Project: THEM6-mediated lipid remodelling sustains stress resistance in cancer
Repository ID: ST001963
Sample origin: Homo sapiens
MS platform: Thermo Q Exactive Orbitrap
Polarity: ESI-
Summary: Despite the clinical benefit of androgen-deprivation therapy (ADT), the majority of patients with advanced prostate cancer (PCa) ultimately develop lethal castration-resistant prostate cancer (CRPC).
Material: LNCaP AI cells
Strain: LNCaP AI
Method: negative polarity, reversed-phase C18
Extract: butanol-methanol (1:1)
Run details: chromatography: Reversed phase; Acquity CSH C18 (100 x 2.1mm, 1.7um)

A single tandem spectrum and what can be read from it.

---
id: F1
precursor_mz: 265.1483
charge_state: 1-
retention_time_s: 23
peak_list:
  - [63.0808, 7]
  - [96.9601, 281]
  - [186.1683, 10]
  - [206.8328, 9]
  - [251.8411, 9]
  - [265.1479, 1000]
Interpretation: Ion C12H25O4S-, likely [M-H]- of C12H26O4S; structure open. Class: Organic sulfuric acids and derivatives. (p = 0.92).
Peaks: 96.9601 HO4S- | 265.1479 C12H25O4S- (precursor)
Candidates for C12H26O4S [M-H]-, with the chance of each: Dodecyl sulfate, CCCCCCCCCCCCOS(=O)(=O)O (0.30) | dodecan-5-yl hydrogen sulfate, CCCCCCCC(CCCC)OS(=O)(=O)O (0.04) | dodecan-4-yl hydrogen sulfate, CCCCCCCCC(CCC)OS(=O)(=O)O (0.03) | other (0.63)
